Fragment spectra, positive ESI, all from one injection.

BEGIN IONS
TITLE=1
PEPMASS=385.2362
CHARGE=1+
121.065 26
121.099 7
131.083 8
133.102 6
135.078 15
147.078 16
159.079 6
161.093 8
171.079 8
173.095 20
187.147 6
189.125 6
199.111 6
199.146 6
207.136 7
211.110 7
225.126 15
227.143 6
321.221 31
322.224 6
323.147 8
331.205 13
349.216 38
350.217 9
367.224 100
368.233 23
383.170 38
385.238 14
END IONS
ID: Ion C24H33O4+, likely [M+H]+ of C24H32O4; structure open. Confidence 0.93. Retention time: 275 s.
Fragment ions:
  121.065 = C8H9O+
  121.099 = C9H13+
  131.083 = C10H11+
  135.078 = C9H11O+
  147.078 = C10H11O+
  159.079 = C11H11O+
  171.079 = C12H11O+
  173.095 = C12H13O+
  187.147 = C14H19+ (C10H14O4 lost)
  189.125 = C13H17O+ (C11H16O3 lost)
  199.111 = C14H15O+ (C10H18O3 lost)
  199.146 = C15H19+ (C9H14O4 lost)
  207.136 = C13H19O2+ (C11H14O2 lost)
  211.110 = C15H15O+ (C9H18O3 lost)
  225.126 = C16H17O+ (C8H16O3 lost)
  367.224 = C24H31O3+ (H2O lost)
  368.233 = C24H32O3+•
  385.238 = C24H33O4+ (precursor)
Chance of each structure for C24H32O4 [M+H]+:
  0.29 CC(CCC(=O)O)C1CCC2C3CCC4=CC(=O)C=CC4(C)C3CC(=O)C12C
  0.07 CC12C=CC(=O)C=C1CCC1C2CCC2(C)C1C1CCC1C2(O)CCC(=O)O
  0.64 other

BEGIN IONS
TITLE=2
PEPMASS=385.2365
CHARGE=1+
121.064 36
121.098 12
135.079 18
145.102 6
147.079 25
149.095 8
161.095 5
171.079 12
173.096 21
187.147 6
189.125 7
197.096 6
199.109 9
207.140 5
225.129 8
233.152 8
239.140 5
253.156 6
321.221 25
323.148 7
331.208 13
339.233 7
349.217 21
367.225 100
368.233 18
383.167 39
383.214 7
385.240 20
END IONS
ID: Ion C24H33O4+, likely [M+H]+ of C24H32O4; structure open. Confidence 0.92. Retention time: 276 s.
Fragment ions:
  121.064 = C8H9O+
  135.079 = C9H11O+
  147.079 = C10H11O+
  149.095 = C10H13O+
  161.095 = C11H13O+
  171.079 = C12H11O+
  187.147 = C14H19+ (C10H14O4 lost)
  189.125 = C13H17O+ (C11H16O3 lost)
  199.109 = C14H15O+ (C10H18O3 lost)
  233.152 = C15H21O2+ (C9H12O2 lost)
  239.140 = C17H19O+ (C7H14O3 lost)
  253.156 = C18H21O+ (C6H12O3 lost)
  367.225 = C24H31O3+ (H2O lost)
  368.233 = C24H32O3+•
Chance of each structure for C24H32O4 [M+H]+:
  0.29 CC(CCC(=O)O)C1CCC2C3CCC4=CC(=O)C=CC4(C)C3CC(=O)C12C
  0.07 CC12C=CC(=O)C=C1CCC1C2CCC2(C)C1C1CCC1C2(O)CCC(=O)O
  0.64 other

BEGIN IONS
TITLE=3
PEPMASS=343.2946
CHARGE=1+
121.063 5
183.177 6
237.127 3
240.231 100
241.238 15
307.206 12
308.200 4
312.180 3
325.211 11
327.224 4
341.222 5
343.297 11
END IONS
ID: The ion is C19H39N2O3+. Confidence 0.99. Retention time: 277 s.
Fragment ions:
  121.063 = C8H9O+
  240.231 = C15H30NO+ (C4H9NO2 lost)

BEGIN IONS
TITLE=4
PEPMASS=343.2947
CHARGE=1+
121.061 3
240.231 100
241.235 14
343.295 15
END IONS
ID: The ion is C19H39N2O3+. Confidence 1.00. Retention time: 278 s.
Fragment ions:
  240.231 = C15H30NO+ (C4H9NO2 lost)
  343.295 = C19H39N2O3+ (precursor)

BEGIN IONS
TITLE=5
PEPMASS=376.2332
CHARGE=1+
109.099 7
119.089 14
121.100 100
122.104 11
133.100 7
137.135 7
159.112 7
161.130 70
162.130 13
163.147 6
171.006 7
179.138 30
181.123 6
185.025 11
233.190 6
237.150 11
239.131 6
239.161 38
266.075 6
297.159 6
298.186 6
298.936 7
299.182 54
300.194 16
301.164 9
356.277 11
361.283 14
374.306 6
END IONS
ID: Ion C18H34NO7+, likely [M+NH4]+ of C18H30O7; structure open. Confidence 0.94. Retention time: 279 s.
Fragment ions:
  121.100 = C9H13+
  133.100 = C10H13+
  161.130 = C12H17+
  163.147 = C12H19+
  239.161 = C14H23O3+ (C4H11NO4 lost)
  299.182 = C16H27O5+ (C2H7NO2 lost)

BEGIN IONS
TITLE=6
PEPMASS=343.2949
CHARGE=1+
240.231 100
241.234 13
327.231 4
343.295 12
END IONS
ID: The ion is C19H39N2O3+. Confidence 1.00. Retention time: 279 s.
Fragment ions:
  240.231 = C15H30NO+ (C4H9NO2 lost)
  343.295 = C19H39N2O3+ (precursor)

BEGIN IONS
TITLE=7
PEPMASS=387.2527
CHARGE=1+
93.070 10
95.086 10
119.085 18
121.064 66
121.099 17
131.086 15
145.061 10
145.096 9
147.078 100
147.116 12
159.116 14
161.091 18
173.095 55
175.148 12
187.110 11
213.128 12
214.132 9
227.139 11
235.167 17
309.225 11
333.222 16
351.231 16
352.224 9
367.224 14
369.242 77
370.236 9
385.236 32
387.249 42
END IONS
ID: Ion C24H35O4+, likely [M+H]+ of C24H34O4; structure open. Class: Steroids and steroid derivatives. Confidence 0.92. Retention time: 282 s.
Fragment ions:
  93.070 = C7H9+
  119.085 = C9H11+
  121.064 = C8H9O+
  121.099 = C9H13+
  147.078 = C10H11O+
  147.116 = C11H15+
  159.116 = C12H15+
  173.095 = C12H13O+
  187.110 = C13H15O+
  235.167 = C15H23O2+ (C9H12O2 lost)
  387.249 = C24H35O4+ (precursor)

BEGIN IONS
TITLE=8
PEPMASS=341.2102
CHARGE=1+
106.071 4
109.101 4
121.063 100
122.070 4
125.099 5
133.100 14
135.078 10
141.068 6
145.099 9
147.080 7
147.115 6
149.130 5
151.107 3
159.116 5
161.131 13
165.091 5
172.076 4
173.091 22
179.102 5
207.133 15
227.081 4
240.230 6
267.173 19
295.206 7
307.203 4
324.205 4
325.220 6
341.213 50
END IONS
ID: The ion is C22H29O3+. Confidence 0.98. Retention time: 287 s.
Fragment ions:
  109.101 = C8H13+
  121.063 = C8H9O+
  133.100 = C10H13+
  141.068 = C11H9+
  145.099 = C11H13+ (C11H16O3 lost)
  147.080 = C10H11O+ (C12H18O2 lost)
  147.115 = C11H15+ (C11H14O3 lost)
  149.130 = C11H17+ (C11H12O3 lost)
  161.131 = C12H17+ (C10H12O3 lost)
  267.173 = C19H23O+ (C3H6O2 lost)
Chance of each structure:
  0.09 CC12C=CC(=O)C=C1CCC1C2CCC2(C)C1CCC21CC(=O)CO1 as [M+H]+
  0.09 CC1C(=O)OC2CC3C4CCC5=CC(=O)C=CC5(C)C4CCC3(C)C21 as [M+H]+ (in silico)
  0.07 CC(C(=O)O)=C1CCC2C3CCC4=CC(=O)C=CC4(C)C3CCC12C as [M+H]+
  0.05 CC12C=CC(=O)C=C1CCC1C2CCC2(C)C1CCC21CCOC1=O as [M+H]+
  0.04 Bendigole A, CC(C(=O)O)C1CCC2C3CCC4=CC(=O)C=CC4(C)C3CC(O)C12C as [M+H-H2O]+
  0.66 other

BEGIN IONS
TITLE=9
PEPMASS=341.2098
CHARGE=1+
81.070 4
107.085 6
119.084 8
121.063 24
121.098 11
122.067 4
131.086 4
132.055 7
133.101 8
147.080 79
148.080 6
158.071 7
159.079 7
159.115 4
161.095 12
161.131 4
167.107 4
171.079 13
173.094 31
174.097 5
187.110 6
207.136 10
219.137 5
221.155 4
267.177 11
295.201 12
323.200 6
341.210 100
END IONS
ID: The ion is C22H29O3+. Class: Steroids and steroid derivatives. Confidence 1.00. Retention time: 293 s.
Fragment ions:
  81.070 = C6H9+
  107.085 = C8H11+
  119.084 = C9H11+
  121.063 = C8H9O+
  147.080 = C10H11O+ (C12H18O2 lost)
  159.079 = C11H11O+ (C11H18O2 lost)
  159.115 = C12H15+ (C10H14O3 lost)
  161.095 = C11H13O+ (C11H16O2 lost)
  161.131 = C12H17+ (C10H12O3 lost)
  171.079 = C12H11O+ (C10H18O2 lost)
  173.094 = C12H13O+ (C10H16O2 lost)
  187.110 = C13H15O+ (C9H14O2 lost)
  207.136 = C13H19O2+ (C9H10O lost)
  219.137 = C14H19O2+ (C8H10O lost)
  295.201 = C21H27O+ (CH2O2 lost)
  341.210 = C22H29O3+ (precursor)

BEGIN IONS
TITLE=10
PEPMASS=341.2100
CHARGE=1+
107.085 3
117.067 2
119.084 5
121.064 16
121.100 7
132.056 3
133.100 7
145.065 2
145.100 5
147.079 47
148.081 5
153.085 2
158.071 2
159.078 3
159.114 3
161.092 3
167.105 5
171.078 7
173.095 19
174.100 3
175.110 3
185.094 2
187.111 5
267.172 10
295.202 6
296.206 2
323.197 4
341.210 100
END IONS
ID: The ion is C22H29O3+. Confidence 1.00. Retention time: 294 s.
Fragment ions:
  107.085 = C8H11+
  119.084 = C9H11+
  121.064 = C8H9O+
  121.100 = C9H13+
  133.100 = C10H13+
  145.100 = C11H13+ (C11H16O3 lost)
  147.079 = C10H11O+ (C12H18O2 lost)
  159.078 = C11H11O+ (C11H18O2 lost)
  167.105 = C10H15O2+ (C12H14O lost)
  173.095 = C12H13O+ (C10H16O2 lost)
  175.110 = C12H15O+ (C10H14O2 lost)
  185.094 = C13H13O+ (C9H16O2 lost)
  187.111 = C13H15O+ (C9H14O2 lost)
  267.172 = C19H23O+ (C3H6O2 lost)
  295.202 = C21H27O+ (CH2O2 lost)
  323.197 = C22H27O2+ (H2O lost)
  341.210 = C22H29O3+ (precursor)

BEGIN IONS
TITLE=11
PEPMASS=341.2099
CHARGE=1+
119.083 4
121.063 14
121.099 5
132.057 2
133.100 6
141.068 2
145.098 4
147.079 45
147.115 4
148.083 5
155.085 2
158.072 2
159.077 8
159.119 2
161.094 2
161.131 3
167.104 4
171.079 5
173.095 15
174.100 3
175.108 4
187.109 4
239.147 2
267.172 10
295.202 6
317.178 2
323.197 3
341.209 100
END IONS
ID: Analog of Rimexolone (CCC(=O)C1(C)C(C)CC2C3CC=C4CC(=O)C=CC4(C)C3C(O)CC21C); mass difference -30.0470, -C2H6. 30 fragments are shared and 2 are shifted. Ion C22H29O3+, neutral C22H28O3. Treat the relationship as a lead only. Retention time: 295 s.
Fragment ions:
  121.063 = C8H9O+
  121.099 = C9H13+
  133.100 = C10H13+
  147.079 = C10H11O+ (C12H18O2 lost)
  147.115 = C11H15+ (C11H14O3 lost)
  155.085 = C12H11+ (C10H18O3 lost)
  161.094 = C11H13O+ (C11H16O2 lost)
  161.131 = C12H17+ (C10H12O3 lost)
  171.079 = C12H11O+ (C10H18O2 lost)
  173.095 = C12H13O+ (C10H16O2 lost)
  187.109 = C13H15O+ (C9H14O2 lost)
  267.172 = C19H23O+ (C3H6O2 lost)
  341.209 = C22H29O3+ (precursor)

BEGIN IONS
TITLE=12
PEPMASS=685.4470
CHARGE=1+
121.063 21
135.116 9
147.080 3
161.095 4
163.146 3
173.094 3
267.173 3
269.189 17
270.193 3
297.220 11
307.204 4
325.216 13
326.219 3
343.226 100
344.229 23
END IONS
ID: The ion is C44H61O6+. Confidence 0.93. Retention time: 298 s.
Fragment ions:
  121.063 = C8H9O+
  135.116 = C10H15+
  269.189 = C19H25O+
  297.220 = C21H29O+
  343.226 = C22H31O3+

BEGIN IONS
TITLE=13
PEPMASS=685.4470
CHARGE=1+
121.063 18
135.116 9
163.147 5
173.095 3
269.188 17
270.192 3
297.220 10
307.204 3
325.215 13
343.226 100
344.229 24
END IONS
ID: The ion is C44H61O6+. Confidence 0.93. Retention time: 299 s.
Fragment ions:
  121.063 = C8H9O+
  135.116 = C10H15+
  163.147 = C12H19+
  269.188 = C19H25O+
  297.220 = C21H29O+
  325.215 = C22H29O2+
  343.226 = C22H31O3+

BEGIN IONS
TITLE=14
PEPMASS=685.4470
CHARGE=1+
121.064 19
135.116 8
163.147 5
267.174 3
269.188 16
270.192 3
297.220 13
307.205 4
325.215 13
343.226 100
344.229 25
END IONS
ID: The ion is C44H61O6+. Class: Steroids and steroid derivatives. Confidence 0.93. Retention time: 300 s.
Fragment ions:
  121.064 = C8H9O+
  135.116 = C10H15+
  163.147 = C12H19+
  269.188 = C19H25O+
  297.220 = C21H29O+
  325.215 = C22H29O2+
  343.226 = C22H31O3+

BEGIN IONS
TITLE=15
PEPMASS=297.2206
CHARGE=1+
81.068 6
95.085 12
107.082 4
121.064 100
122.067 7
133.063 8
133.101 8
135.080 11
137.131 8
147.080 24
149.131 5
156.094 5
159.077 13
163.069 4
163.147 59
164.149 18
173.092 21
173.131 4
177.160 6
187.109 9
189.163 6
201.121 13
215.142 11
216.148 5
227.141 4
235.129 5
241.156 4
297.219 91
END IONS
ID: The ion is C21H29O+. Class: Steroids and steroid derivatives. Confidence 1.00. Retention time: 300 s.
Fragment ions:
  95.085 = C7H11+
  121.064 = C8H9O+ (C13H20 lost)
  133.063 = C9H9O+ (C12H20 lost)
  133.101 = C10H13+ (C11H16O lost)
  135.080 = C9H11O+ (C12H18 lost)
  137.131 = C10H17+ (C11H12O lost)
  147.080 = C10H11O+ (C11H18 lost)
  149.131 = C11H17+ (C10H12O lost)
  163.147 = C12H19+ (C9H10O lost)
  173.131 = C13H17+ (C8H12O lost)
  187.109 = C13H15O+ (C8H14 lost)
  215.142 = C15H19O+ (C6H10 lost)
  227.141 = C16H19O+ (C5H10 lost)
  241.156 = C17H21O+ (C4H8 lost)
  297.219 = C21H29O+ (precursor)
Chance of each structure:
  0.11 CCC1(O)CCC2C3CCC4=CC(=O)C=CC4(C)C3CCC21C as [M+H-H2O]+
  0.07 CC=C1CCC2C3CCC4=CC(=O)C=CC4(C)C3CCC12C as [M+H]+
  0.05 17beta-Hydroxy-7alpha,17-dimethylandrosta-1,4-dien-3-one, CC1CC2=CC(=O)C=CC2(C)C2CCC3(C)C(CCC3(C)O)C12 as [M+H-H2O]+
  0.77 other

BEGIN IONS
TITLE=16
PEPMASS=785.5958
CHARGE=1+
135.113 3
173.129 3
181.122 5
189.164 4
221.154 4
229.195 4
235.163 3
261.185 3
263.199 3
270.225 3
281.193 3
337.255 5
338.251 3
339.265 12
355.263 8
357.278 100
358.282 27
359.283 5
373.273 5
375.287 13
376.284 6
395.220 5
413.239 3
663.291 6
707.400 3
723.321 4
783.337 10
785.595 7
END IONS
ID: The ion is C48H81O8+. Confidence 1.00. Retention time: 322 s.
Fragment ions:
  181.122 = C11H17O2+
  337.255 = C17H37O6+
  339.265 = C24H35O+
  357.278 = C24H37O2+
  375.287 = C24H39O3+
  395.220 = C25H31O4+
Chance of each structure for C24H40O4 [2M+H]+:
  0.30 Deoxycholic acid, CC(CCC(=O)O)C1CCC2C3CCC4CC(O)CCC4(C)C3CC(O)C12C
  0.13 ChenoDeoxyCholic acid, CC(CCC(=O)O)C1CCC2C3C(O)CC4CC(O)CCC4(C)C3CCC12C
  0.05 Hyodeoxycholic acid, CC(CCC(=O)O)C1CCC2C3CC(O)C4CC(O)CCC4(C)C3CCC12C
  0.04 CC(CCC(=O)O)C1CCC2C3CCC4CC(O)CCC4(C)C3C(O)CC12C
  0.03 1beta,3alpha-Dihydroxy-5beta-cholan-24-oic Acid, CC(CCC(=O)O)C1CCC2C3CCC4CC(O)CC(O)C4(C)C3CCC12C
  0.45 other

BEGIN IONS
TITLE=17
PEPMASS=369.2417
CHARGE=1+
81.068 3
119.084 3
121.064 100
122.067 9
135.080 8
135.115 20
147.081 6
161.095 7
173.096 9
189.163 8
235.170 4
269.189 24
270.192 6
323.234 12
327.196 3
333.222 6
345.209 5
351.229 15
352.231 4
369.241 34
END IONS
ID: Ion C24H33O3+, likely [M+H]+ of C24H32O3; structure open. Class: Steroids and steroid derivatives. Confidence 0.97. Retention time: 330 s.
Fragment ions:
  121.064 = C8H9O+
  135.080 = C9H11O+
  135.115 = C10H15+
  161.095 = C11H13O+
  189.163 = C14H21+ (C10H12O3 lost)
  323.234 = C23H31O+ (CH2O2 lost)
  351.229 = C24H31O2+ (H2O lost)
  369.241 = C24H33O3+ (precursor)
Chance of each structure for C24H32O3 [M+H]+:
  0.47 CC(C=CC(=O)O)C1CCC2C3CCC4=CC(=O)C=CC4(C)C3CCC12C
  0.53 other

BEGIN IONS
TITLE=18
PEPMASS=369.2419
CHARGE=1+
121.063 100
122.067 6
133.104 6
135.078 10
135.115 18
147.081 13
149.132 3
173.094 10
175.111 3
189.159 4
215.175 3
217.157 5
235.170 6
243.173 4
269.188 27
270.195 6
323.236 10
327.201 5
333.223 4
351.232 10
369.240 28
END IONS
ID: Ion C24H33O3+, likely [M+H]+ of C24H32O3; structure open. Confidence 0.97. Retention time: 331 s.
Fragment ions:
  121.063 = C8H9O+
  135.115 = C10H15+
  173.094 = C12H13O+ (C12H20O2 lost)
  217.157 = C15H21O+ (C9H12O2 lost)
  269.188 = C19H25O+ (C5H8O2 lost)
  369.240 = C24H33O3+ (precursor)
Chance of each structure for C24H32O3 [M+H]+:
  0.47 CC(C=CC(=O)O)C1CCC2C3CCC4=CC(=O)C=CC4(C)C3CCC12C
  0.53 other

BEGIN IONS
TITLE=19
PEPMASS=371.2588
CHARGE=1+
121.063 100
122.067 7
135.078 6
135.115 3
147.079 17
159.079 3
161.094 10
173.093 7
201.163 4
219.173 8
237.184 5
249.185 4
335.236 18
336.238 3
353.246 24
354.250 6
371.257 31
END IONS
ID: The ion is C24H35O3+. Confidence 1.00. Retention time: 338 s.
Fragment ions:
  121.063 = C8H9O+
  135.078 = C9H11O+
  147.079 = C10H11O+
  161.094 = C11H13O+
  201.163 = C15H21+ (C9H14O3 lost)
  219.173 = C15H23O+ (C9H12O2 lost)
  237.184 = C15H25O2+ (C9H10O lost)
  335.236 = C24H31O+ (2 H2O lost)
  353.246 = C24H33O2+ (H2O lost)
  371.257 = C24H35O3+ (precursor)

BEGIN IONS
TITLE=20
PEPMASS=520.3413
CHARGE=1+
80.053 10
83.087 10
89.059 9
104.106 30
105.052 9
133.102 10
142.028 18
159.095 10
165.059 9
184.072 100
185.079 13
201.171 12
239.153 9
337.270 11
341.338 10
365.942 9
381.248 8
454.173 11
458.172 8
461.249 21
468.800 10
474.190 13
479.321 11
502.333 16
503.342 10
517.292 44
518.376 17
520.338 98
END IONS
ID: Level 3: LPC 18:2 | C26H50NO7P | [M+H]+. Retention time: 339 s.
Fragment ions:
  104.106 = C5H14NO+
  184.072 = C5H15NO4P+
  185.079 = C9H13O4+
  337.270 = C21H37O3+ (C5H14NO4P lost)
  341.338 = C22H45O2+ (C4H6NO5P lost)
  520.338 = C26H51NO7P+ (precursor)

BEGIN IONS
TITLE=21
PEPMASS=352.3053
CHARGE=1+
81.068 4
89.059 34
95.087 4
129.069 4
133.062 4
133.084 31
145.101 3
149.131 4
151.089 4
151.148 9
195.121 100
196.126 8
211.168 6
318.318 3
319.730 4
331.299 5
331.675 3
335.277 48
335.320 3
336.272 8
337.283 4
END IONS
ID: Ion C18H42NO5+, likely [M+NH4]+ of C18H38O5; structure open. Confidence 0.95. Retention time: 351 s.
Fragment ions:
  81.068 = C6H9+
  195.121 = C8H19O5+ (C10H23N lost)
  335.277 = C18H39O5+ (NH3 lost)
  336.272 = C17H38NO5+ (CH4 lost)
Chance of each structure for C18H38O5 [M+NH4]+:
  0.49 2-[2-[2-(2-decoxyethoxy)ethoxy]ethoxy]ethanol, CCCCCCCCCCOCCOCCOCCOCCO
  0.06 2-[2-[2-[2-(2-methylnonoxy)ethoxy]ethoxy]ethoxy]ethanol, CCCCCCCC(C)COCCOCCOCCOCCO
  0.06 2-[2-[2-[2-(8-methylnonoxy)ethoxy]ethoxy]ethoxy]ethanol, CC(C)CCCCCCCOCCOCCOCCOCCO
  0.04 2-[2-[2-[2-(2-propylheptoxy)ethoxy]ethoxy]ethoxy]ethanol, CCCCCC(CCC)COCCOCCOCCOCCO
  0.35 other

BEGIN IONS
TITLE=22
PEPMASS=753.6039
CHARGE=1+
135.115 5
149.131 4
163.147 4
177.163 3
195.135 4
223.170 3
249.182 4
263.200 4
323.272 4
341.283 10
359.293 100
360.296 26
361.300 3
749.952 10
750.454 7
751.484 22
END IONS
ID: The ion is C48H81O6+. Class: Steroids and steroid derivatives. Confidence 1.00. Retention time: 374 s.
Fragment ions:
  135.115 = C10H15+
  149.131 = C11H17+
  163.147 = C12H19+
  195.135 = C12H19O2+
  341.283 = C24H37O+
  359.293 = C24H39O2+

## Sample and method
Organism or sample type: Homo sapiens
Acquired on: maXis
Preparation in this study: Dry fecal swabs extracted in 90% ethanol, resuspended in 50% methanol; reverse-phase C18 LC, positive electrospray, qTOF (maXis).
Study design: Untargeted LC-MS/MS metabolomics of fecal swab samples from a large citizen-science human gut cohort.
Clinical group: healthy
Extract: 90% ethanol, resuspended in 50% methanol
Material: feces
Dataset: AmericanGut3K dataset
Keywords: Fecal
MassIVE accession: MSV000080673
